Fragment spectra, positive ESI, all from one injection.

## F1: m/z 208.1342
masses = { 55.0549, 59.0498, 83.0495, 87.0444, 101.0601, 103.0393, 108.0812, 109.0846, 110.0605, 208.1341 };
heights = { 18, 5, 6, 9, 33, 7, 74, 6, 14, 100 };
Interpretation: Ion formula C12H18NO2+; adduct and structure open. Confidence 1.00. Retention 0.6 min.
Peaks: 55.0549 = C4H7+; 59.0498 = C3H7O+; 83.0495 = C5H7O+; 87.0444 = C4H7O2+; 101.0601 = C5H9O2+; 108.0812 = C7H10N+; 110.0605 = C6H8NO+ loss of C6H10O; 208.1341 = C12H18NO2+ precursor

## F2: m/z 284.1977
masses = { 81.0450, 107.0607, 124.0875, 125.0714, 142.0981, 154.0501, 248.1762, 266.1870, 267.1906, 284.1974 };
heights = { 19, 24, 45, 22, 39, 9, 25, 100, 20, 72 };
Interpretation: Likely formula C14H25N3O3 ([M+H]+, ion C14H26N3O3+). Confidence 0.87. Retention 0.8 min.
Structure candidates for C14H25N3O3 [M+H]+, most likely first: CCCCCC(O)CC(=O)NC(CO)Cc1cnc[nH]1 (in silico), p=0.06; O=C(CCCCCCCO)NC(CO)Cc1cnc[nH]1 (in silico), p=0.03; CCC(O)CCCCC(=O)NC(CO)Cc1cnc[nH]1 (in silico), p=0.03; something else, p=0.88
Peaks: 81.0450 = C4H5N2+; 107.0607 = C6H7N2+; 124.0875 = C6H10N3+; 125.0714 = C6H9N2O+; 142.0981 = C6H12N3O+; 154.0501 = C7H8NO3+; 248.1762 = C14H22N3O+ loss of 2 H2O; 266.1870 = C14H24N3O2+ loss of H2O; 284.1974 = C14H26N3O3+ precursor

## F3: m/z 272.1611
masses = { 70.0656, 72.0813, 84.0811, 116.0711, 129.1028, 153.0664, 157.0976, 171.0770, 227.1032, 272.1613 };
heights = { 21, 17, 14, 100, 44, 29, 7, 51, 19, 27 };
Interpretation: Likely formula C12H21N3O4 ([M+H]+, ion C12H22N3O4+). Confidence 0.98. Retention 0.7 min.
Structure candidates for C12H21N3O4 [M+H]+, most likely first: Gly-Val-Pro, CC(C)C(NC(=O)CN)C(=O)N1CCCC1C(=O)O, p=0.13; CCC(C)C(NC(N)=O)C(=O)N1CCCC1C(=O)O (in silico), p=0.04; something else, p=0.83
Peaks: 70.0656 = C4H8N+; 72.0813 = C4H10N+; 84.0811 = C5H10N+; 116.0711 = C5H10NO2+; 129.1028 = C6H13N2O+; 153.0664 = C7H9N2O2+; 157.0976 = C7H13N2O2+; 171.0770 = C7H11N2O3+; 227.1032 = C10H15N2O4+ loss of C2H7N; 272.1613 = C12H22N3O4+ precursor

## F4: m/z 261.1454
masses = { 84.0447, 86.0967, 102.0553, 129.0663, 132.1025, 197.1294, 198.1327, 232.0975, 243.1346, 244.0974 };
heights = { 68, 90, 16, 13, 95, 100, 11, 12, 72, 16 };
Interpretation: Likely formula C11H20N2O5 ([M+H]+, ion C11H21N2O5+). Confidence 0.96. Retention 0.7 min.
Structure candidates for C11H20N2O5 [M+H]+, most likely first: glutamylisoleucine, CCC(C)C(NC(=O)C(N)CCC(=O)O)C(=O)O, p=0.43; Glu-Leu, CC(C)CC(NC(=O)C(N)CCC(=O)O)C(=O)O, p=0.03; gamma-Glu-Ile, CCC(C)C(NC(=O)CCC(N)C(=O)O)C(=O)O, p=0.03; something else, p=0.51
Peaks: 84.0447 = C4H6NO+; 86.0967 = C5H12N+; 102.0553 = C4H8NO2+; 129.0663 = C5H9N2O2+; 132.1025 = C6H14NO2+; 197.1294 = C10H17N2O2+ loss of CH2O2 + H2O; 243.1346 = C11H19N2O4+ loss of H2O

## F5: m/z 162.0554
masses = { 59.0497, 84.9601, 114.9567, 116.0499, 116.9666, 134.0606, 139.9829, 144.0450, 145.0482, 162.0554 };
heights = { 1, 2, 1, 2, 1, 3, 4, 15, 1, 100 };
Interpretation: Likely formula C9H7NO2 ([M+H]+, ion C9H8NO2+). Confidence 0.98. Retention 0.8 min.
Peaks: 116.0499 = C8H6N+ loss of CH2O2; 134.0606 = C8H8NO+ loss of CO; 144.0450 = C9H6NO+ loss of H2O; 162.0554 = C9H8NO2+ precursor

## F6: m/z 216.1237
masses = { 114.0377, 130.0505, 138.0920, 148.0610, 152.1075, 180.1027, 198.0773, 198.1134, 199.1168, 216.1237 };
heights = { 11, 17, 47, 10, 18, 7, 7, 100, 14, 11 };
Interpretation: Likely formula C10H17NO4 ([M+H]+, ion C10H18NO4+). Confidence 0.91. Retention 0.7 min.
Structure candidates for C10H17NO4 [M+H]+, most likely first: 2-(cyclopentylamino)pentanedioic acid, O=C(O)CCC(NC1CCCC1)C(=O)O, p=0.20; something else, p=0.80
Peaks: 130.0505 = C5H8NO3+ loss of C5H10O; 138.0920 = C8H12NO+ loss of C2H6O3; 148.0610 = C5H10NO4+ loss of C5H8; 152.1075 = C9H14NO+ loss of CH2O2 + H2O; 180.1027 = C10H14NO2+ loss of 2 H2O; 198.1134 = C10H16NO3+ loss of H2O; 216.1237 = C10H18NO4+ precursor

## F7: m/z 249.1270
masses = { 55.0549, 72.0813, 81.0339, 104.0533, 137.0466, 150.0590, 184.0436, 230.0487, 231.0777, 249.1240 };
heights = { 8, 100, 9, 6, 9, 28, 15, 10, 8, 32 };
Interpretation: Level 3: C10H20N2O3S | [M+H]+ | CSCCC(NC(=O)C(N)C(C)C)C(=O)O or isomer. Retention 0.6 min.
Peaks: 55.0549 = C4H7+; 72.0813 = C4H10N+; 104.0533 = C4H10NS+; 150.0590 = C5H12NO2S+ loss of C5H9NO

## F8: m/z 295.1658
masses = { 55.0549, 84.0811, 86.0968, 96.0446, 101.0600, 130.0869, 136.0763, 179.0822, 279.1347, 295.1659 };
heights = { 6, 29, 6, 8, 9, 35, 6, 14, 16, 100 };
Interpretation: Ion formula C15H23N2O4+; adduct and structure open. Likely class: Carboxylic acids and derivatives. Confidence 0.92. Retention 0.7 min.
Peaks: 55.0549 = C4H7+; 84.0811 = C5H10N+; 86.0968 = C5H12N+; 96.0446 = C5H6NO+; 101.0600 = C5H9O2+; 130.0869 = C6H12NO2+; 136.0763 = C8H10NO+; 179.0822 = C9H11N2O2+; 279.1347 = C14H19N2O4+ loss of CH4; 295.1659 = C15H23N2O4+ precursor

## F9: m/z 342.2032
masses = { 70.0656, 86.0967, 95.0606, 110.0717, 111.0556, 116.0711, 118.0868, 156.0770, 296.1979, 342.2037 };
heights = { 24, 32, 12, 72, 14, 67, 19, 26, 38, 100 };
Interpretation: Likely formula C16H27N3O5 ([M+H]+, ion C16H28N3O5+). Confidence 0.82. Retention 0.8 min.
Peaks: 70.0656 = C4H8N+; 86.0967 = C5H12N+; 95.0606 = C5H7N2+; 110.0717 = C5H8N3+; 111.0556 = C5H7N2O+; 116.0711 = C5H10NO2+; 118.0868 = C5H12NO2+; 156.0770 = C6H10N3O2+; 296.1979 = C15H26N3O3+ loss of CH2O2; 342.2037 = C16H28N3O5+ precursor

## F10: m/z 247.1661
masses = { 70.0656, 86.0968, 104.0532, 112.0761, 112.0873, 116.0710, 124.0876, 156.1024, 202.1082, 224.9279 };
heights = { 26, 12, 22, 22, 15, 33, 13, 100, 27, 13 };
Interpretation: Ion formula C11H23N2O4+; adduct and structure open. Confidence 0.98. Retention 0.8 min.
Peaks: 70.0656 = C4H8N+; 86.0968 = C5H12N+; 112.0761 = C6H10NO+; 116.0710 = C5H10NO2+; 156.1024 = C8H14NO2+ loss of C3H9NO2; 202.1082 = C9H16NO4+ loss of C2H7N

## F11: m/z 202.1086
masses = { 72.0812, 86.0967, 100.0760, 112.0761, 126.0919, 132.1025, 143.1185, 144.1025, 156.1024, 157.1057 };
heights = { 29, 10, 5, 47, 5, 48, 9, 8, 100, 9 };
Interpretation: Likely formula C9H15NO4 ([M+H]+, ion C9H16NO4+). Confidence 0.92. Retention 0.8 min.
Peaks: 72.0812 = C4H10N+; 86.0967 = C5H12N+; 100.0760 = C5H10NO+; 112.0761 = C6H10NO+ loss of C3H6O3; 126.0919 = C7H12NO+ loss of C2H4O3; 132.1025 = C6H14NO2+ loss of C3H2O2; 144.1025 = C7H14NO2+ loss of C2H2O2; 156.1024 = C8H14NO2+ loss of CH2O2

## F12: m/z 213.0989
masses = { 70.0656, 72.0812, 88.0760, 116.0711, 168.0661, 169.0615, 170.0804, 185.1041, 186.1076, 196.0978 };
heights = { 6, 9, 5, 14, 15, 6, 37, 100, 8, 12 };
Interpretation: Likely formula C8H12N4O3 ([M+H]+, ion C8H13N4O3+). Confidence 0.92. Retention 0.7 min.
Structure candidates for C8H12N4O3 [M+H]+, most likely first: CN(C=O)c1c(N)n(C)c(=O)n(C)c1=O, p=0.48; something else, p=0.52
Peaks: 70.0656 = C4H8N+; 72.0812 = C4H10N+; 88.0760 = C4H10NO+; 116.0711 = C5H10NO2+ loss of C3H3N3O; 169.0615 = C7H9N2O3+ loss of CH4N2; 170.0804 = C6H10N4O2+•; 185.1041 = C7H13N4O2+ loss of CO

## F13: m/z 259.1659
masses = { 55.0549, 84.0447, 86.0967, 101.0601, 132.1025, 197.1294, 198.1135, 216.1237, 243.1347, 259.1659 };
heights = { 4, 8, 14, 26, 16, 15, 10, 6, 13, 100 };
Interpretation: Ion formula C12H23N2O4+; adduct and structure open. Confidence 0.93. Retention 0.7 min.
Peaks: 55.0549 = C4H7+; 84.0447 = C4H6NO+; 86.0967 = C5H12N+; 101.0601 = C5H9O2+; 132.1025 = C6H14NO2+; 197.1294 = C10H17N2O2+ loss of C2H6O2; 198.1135 = C10H16NO3+ loss of C2H7NO; 216.1237 = C10H18NO4+ loss of C2H5N; 243.1347 = C11H19N2O4+ loss of CH4; 259.1659 = C12H23N2O4+ precursor

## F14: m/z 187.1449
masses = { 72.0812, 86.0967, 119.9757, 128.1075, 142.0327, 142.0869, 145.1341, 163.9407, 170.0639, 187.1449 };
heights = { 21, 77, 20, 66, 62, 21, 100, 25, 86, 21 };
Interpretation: N-(5-acetamidopentyl)acetamide, CC(=O)NCCCCCNC(C)=O; C9H18N2O2, [M+H]+. No standard was run. Confidence 0.91. Retention 0.8 min.
Structure candidates for C9H18N2O2 [M+H]+, most likely first: N-(5-acetamidopentyl)acetamide, CC(=O)NCCCCCNC(C)=O, p=0.91; something else, p=0.09
Peaks: 72.0812 = C4H10N+; 86.0967 = C5H12N+; 128.1075 = C7H14NO+ (piece *CCCCCNC(C)=O); 142.0869 = C7H12NO2+ loss of C2H7N; 145.1341 = C7H17N2O+ loss of C2H2O; 187.1449 = C9H19N2O2+ precursor

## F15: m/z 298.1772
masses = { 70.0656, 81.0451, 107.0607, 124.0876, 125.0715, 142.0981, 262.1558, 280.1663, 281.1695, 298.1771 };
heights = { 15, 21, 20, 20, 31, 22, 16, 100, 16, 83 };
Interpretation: Likely formula C14H23N3O4 ([M+H]+, ion C14H24N3O4+). Confidence 0.91. Retention 0.8 min.
Structure candidates for C14H23N3O4 [M+H]+, most likely first: O=C(O)CCCCCCC(=O)NC(CO)Cc1cnc[nH]1 (in silico), p=0.20; something else, p=0.80
Peaks: 70.0656 = C4H8N+; 81.0451 = C4H5N2+; 107.0607 = C6H7N2+; 124.0876 = C6H10N3+; 125.0715 = C6H9N2O+; 142.0981 = C6H12N3O+; 262.1558 = C14H20N3O2+ loss of 2 H2O; 280.1663 = C14H22N3O3+ loss of H2O; 298.1771 = C14H24N3O4+ precursor

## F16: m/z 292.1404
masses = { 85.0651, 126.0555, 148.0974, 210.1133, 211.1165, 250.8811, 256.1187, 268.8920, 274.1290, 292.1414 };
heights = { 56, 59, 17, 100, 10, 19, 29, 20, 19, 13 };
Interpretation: Likely formula C12H21NO7 ([M+H]+, ion C12H22NO7+). Confidence 0.93. Retention 0.7 min.
Peaks: 85.0651 = C5H9O+; 126.0555 = C6H8NO2+; 148.0974 = C6H14NO3+; 210.1133 = C11H16NO3+ loss of CH6O4; 256.1187 = C12H18NO5+ loss of 2 H2O; 274.1290 = C12H20NO6+ loss of H2O; 292.1414 = C12H22NO7+ precursor

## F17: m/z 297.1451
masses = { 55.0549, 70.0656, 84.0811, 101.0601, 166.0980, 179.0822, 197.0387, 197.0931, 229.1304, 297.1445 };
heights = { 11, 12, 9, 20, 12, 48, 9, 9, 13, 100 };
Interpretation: Ion formula C14H21N2O5+; adduct and structure open. This ion alone may not settle the call. Confidence 0.92. Retention 0.6 min.
Peaks: 55.0549 = C4H7+; 70.0656 = C4H8N+; 84.0811 = C5H10N+; 101.0601 = C5H9O2+; 179.0822 = C9H11N2O2+; 197.0931 = C9H13N2O3+; 297.1445 = C14H21N2O5+ precursor

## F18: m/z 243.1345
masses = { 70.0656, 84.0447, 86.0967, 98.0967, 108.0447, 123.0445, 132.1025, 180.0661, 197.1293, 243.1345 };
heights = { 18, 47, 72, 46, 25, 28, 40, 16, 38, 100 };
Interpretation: Ion formula C11H19N2O4+; adduct and structure open. Confidence 0.99. Retention 0.7 min.
Peaks: 70.0656 = C4H8N+; 84.0447 = C4H6NO+; 86.0967 = C5H12N+; 98.0967 = C6H12N+; 108.0447 = C6H6NO+; 123.0445 = C7H7O2+; 132.1025 = C6H14NO2+; 180.0661 = C9H10NO3+ loss of C2H9NO; 197.1293 = C10H17N2O2+ loss of CH2O2; 243.1345 = C11H19N2O4+ precursor

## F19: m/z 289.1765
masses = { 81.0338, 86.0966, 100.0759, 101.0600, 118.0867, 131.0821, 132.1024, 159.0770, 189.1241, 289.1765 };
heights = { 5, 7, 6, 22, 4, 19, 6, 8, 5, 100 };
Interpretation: Ion formula C13H25N2O5+; adduct and structure open. Likely class: Carboxylic acids and derivatives. Confidence 0.93. Retention 0.8 min.
Peaks: 81.0338 = C5H5O+; 86.0966 = C5H12N+; 100.0759 = C5H10NO+; 101.0600 = C5H9O2+; 118.0867 = C5H12NO2+; 131.0821 = C5H11N2O2+; 132.1024 = C6H14NO2+; 159.0770 = C6H11N2O3+; 189.1241 = C8H17N2O3+; 289.1765 = C13H25N2O5+ precursor

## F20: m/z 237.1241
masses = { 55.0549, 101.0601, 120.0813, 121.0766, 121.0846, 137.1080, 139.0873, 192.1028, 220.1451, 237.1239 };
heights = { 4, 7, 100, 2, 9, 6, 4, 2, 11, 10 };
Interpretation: Likely formula C12H16N2O3 ([M+H]+, ion C12H17N2O3+). Confidence 0.98. Retention 0.6 min.
Peaks: 101.0601 = C5H9O2+; 120.0813 = C8H10N+; 137.1080 = C8H13N2+; 139.0873 = C7H11N2O+ loss of C5H6O2; 237.1239 = C12H17N2O3+ precursor

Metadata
Sample origin: Homo sapiens
Acquired on: Q Exactive
Method: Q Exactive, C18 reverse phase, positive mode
Material: feces
Treatment: vegan diet
Extract: methanol-water (1:1)
Material form: aqueous
Title: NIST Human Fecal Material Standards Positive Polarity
